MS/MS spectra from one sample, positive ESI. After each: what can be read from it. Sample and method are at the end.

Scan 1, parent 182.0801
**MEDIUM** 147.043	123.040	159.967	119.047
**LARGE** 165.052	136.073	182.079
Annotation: Tyrosine, C9H11NO3, [M+H]+, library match (level 2). SMILES NC(Cc1ccc(O)cc1)C(=O)O. Class: Organic acids and derivatives > Carboxylic acids and derivatives. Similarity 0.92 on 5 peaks. It comes off at 23 s.
Peak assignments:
- 147.043 C9H7O2+ loss of H2O + NH3
- 165.052 C9H9O3+ loss of NH3
- 182.079 C9H12NO3+ precursor

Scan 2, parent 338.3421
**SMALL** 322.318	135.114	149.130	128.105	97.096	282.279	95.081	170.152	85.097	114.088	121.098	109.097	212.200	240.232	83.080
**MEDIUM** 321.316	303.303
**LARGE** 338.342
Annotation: Lipid FA 22:1 amide (C22H43NO, [M+H]+); chains and positions are not fixed. (p = 0.94). It comes off at 356 s.
Peak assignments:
- 128.105 C7H14NO+
- 149.130 C11H17+
- 170.152 C10H20NO+
- 212.200 C13H26NO+
- 240.232 C15H30NO+ loss of C7H14
- 282.279 C18H36NO+ loss of C4H8
- 303.303 C22H39+ loss of H2O + NH3
- 321.316 C22H41O+ loss of NH3
- 338.342 C22H44NO+ precursor

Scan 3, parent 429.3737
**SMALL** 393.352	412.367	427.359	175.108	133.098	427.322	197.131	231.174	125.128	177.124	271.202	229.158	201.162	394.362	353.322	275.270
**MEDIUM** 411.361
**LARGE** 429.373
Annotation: Ion formula C29H49O2+; adduct and structure open. (p = 0.98). It comes off at 365 s.
Peak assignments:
- 197.131 C15H17+
- 201.162 C15H21+
- 229.158 C16H21O+
- 231.174 C16H23O+
- 271.202 C19H27O+
- 275.270 C20H35+
- 353.322 C26H41+ loss of C3H8O2
- 393.352 C29H45+ loss of 2 H2O
- 411.361 C29H47O+ loss of H2O
- 429.373 C29H49O2+ precursor

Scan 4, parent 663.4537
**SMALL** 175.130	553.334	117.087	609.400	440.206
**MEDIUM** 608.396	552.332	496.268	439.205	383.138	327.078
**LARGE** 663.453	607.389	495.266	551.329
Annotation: Tris(2,4-di-tert-butylphenyl)phosphate, C42H63O4P, [M+H]+, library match (level 2). SMILES CC(C)(C)c1ccc(OP(=O)(Oc2ccc(C(C)(C)C)cc2C(C)(C)C)Oc2ccc(C(C)(C)C)cc2C(C)(C)C)c(C(C)(C)C)c1. (Organic phosphoric acids and derivatives). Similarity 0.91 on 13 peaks. It comes off at 383 s.
Peak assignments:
- 383.138 C22H24O4P+
- 439.205 C26H32O4P+
- 495.266 C30H40O4P+
- 551.329 C34H48O4P+
- 607.389 C38H56O4P+ loss of C4H8
- 663.453 C42H64O4P+ precursor

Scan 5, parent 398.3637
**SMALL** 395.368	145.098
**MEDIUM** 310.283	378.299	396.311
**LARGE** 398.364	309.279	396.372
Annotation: Ion formula C24H48NO3+; adduct and structure open. Class: Fatty Acyls. (p = 0.98). It comes off at 315 s.
Ranked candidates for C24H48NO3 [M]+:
- CCCCCCCCC=CCCCCCCCC(=O)OCC[N+](C)(C)CCO, p=17%
- none of these, p=83%
Peak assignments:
- 309.279 C20H37O2+ loss of C4H11NO
- 398.364 C24H48NO3+ precursor

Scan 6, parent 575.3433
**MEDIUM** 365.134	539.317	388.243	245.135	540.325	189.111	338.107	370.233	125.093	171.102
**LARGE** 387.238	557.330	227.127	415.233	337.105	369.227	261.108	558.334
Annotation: Likely formula C29H50O11 ([M+H]+, ion C29H51O11+). Class: Glycerolipids. (p = 0.92). It comes off at 236 s.
Peak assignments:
- 171.102 C9H15O3+
- 189.111 C9H17O4+
- 227.127 C12H19O4+
- 245.135 C12H21O5+
- 369.227 C20H33O6+
- 387.238 C20H35O7+
- 415.233 C21H35O8+
- 539.317 C29H47O9+ loss of 2 H2O
- 557.330 C29H49O10+ loss of H2O

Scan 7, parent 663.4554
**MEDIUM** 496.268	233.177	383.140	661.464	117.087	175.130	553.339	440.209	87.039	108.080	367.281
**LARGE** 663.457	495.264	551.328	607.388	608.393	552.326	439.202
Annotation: Level 3: C42H63O4P | [M+H]+ | Tris(2,4-di-tert-butylphenyl)phosphate or isomer | CC(C)(C)c1cc(C(C)(C)C)ccc1OP(=O)(Oc1ccc(C(C)(C)C)cc1C(C)(C)C)Oc1ccc(C(C)(C)C)cc1C(C)(C)C. Compound class: Organic acids and derivatives / Organic phosphoric acids and derivatives. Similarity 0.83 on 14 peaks. It comes off at 380 s.
Peak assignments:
- 383.140 C22H24O4P+
- 439.202 C26H32O4P+
- 495.264 C30H40O4P+
- 551.328 C34H48O4P+
- 553.339 C34H50O4P+
- 607.388 C38H56O4P+ loss of C4H8
- 663.457 C42H64O4P+ precursor

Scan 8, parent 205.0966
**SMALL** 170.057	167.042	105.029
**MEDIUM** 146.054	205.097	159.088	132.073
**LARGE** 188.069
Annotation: Putatively Tryptophan (C11H12N2O2, [M+H]+): NC(Cc1c[nH]c2ccccc12)C(=O)O. Compound class: Organoheterocyclic compounds / Indoles and derivatives. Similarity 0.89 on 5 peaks. It comes off at 80 s.
Peak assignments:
- 188.069 C11H10NO2+ loss of NH3
- 205.097 C11H13N2O2+ precursor

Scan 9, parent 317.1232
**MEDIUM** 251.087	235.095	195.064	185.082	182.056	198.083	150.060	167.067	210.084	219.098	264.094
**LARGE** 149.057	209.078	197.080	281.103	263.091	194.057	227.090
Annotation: Ion formula C14H21O8+; adduct and structure open. May be an in-source fragment. (p = 0.98). It comes off at 138 s.
Peak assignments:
- 149.057 C9H9O2+
- 195.064 C10H11O4+
- 197.080 C10H13O4+
- 209.078 C11H13O4+
- 219.098 C13H15O3+ loss of CH6O5
- 227.090 C11H15O5+ loss of C3H6O3
- 235.095 C13H15O4+ loss of CH6O4
- 263.091 C14H15O5+ loss of 3 H2O
- 281.103 C14H17O6+ loss of 2 H2O

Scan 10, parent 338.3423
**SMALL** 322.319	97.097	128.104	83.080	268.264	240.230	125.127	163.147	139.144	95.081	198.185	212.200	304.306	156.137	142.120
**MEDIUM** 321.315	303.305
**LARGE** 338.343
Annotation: Likely formula C22H43NO ([M+H]+, ion C22H44NO+). Class: Fatty Acyls. (p = 0.94). It comes off at 357 s.
Peak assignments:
- 156.137 C9H18NO+
- 163.147 C12H19+
- 198.185 C12H24NO+
- 212.200 C13H26NO+
- 240.230 C15H30NO+ loss of C7H14
- 268.264 C17H34NO+ loss of C5H10
- 303.305 C22H39+ loss of H2O + NH3
- 321.315 C22H41O+ loss of NH3
- 338.343 C22H44NO+ precursor

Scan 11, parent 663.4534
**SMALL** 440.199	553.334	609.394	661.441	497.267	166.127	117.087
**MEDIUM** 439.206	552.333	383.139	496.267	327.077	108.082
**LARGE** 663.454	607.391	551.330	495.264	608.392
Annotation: Tris(2,4-di-tert-butylphenyl)phosphate, C42H63O4P, [M+H]+, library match (level 2). SMILES CC(C)(C)c1ccc(OP(=O)(Oc2ccc(C(C)(C)C)cc2C(C)(C)C)Oc2ccc(C(C)(C)C)cc2C(C)(C)C)c(C(C)(C)C)c1. Compound class: Organic acids and derivatives / Organic phosphoric acids and derivatives. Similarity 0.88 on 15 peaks. It comes off at 381 s.
Peak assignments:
- 383.139 C22H24O4P+
- 495.264 C30H40O4P+
- 551.330 C34H48O4P+
- 607.391 C38H56O4P+ loss of C4H8
- 663.454 C42H64O4P+ precursor

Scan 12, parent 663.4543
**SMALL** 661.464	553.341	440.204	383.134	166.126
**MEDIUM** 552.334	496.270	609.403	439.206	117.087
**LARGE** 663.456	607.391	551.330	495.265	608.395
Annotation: C42H63O4P, seen as [M+H]+. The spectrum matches Tris(2,4-di-tert-butylphenyl)phosphate, CC(C)(C)c1ccc(OP(=O)(Oc2ccc(C(C)(C)C)cc2C(C)(C)C)Oc2ccc(C(C)(C)C)cc2C(C)(C)C)c(C(C)(C)C)c1 (MSI level 2). (Organic acids and derivatives / Organic phosphoric acids and derivatives). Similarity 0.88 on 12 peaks. It comes off at 382 s.
Peak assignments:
- 495.265 C30H40O4P+
- 551.330 C34H48O4P+
- 553.341 C34H50O4P+
- 607.391 C38H56O4P+ loss of C4H8
- 609.403 C38H58O4P+ loss of C4H6
- 663.456 C42H64O4P+ precursor

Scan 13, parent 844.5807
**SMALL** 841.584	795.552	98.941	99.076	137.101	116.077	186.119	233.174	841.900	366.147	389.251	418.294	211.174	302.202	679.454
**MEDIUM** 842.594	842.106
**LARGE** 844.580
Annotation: [M+H]+ of PE 44:8, C49H82NO8P (rule-based lipid annotation). It comes off at 389 s.
Peak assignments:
- 233.174 C12H25O4+
- 418.294 C25H40NO4+
- 844.580 C49H83NO8P+ precursor

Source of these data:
Source: Homo sapiens
MS platform: maXis
Material: skin
Clinical group: healthy
Project: DrugMetabolism
Repository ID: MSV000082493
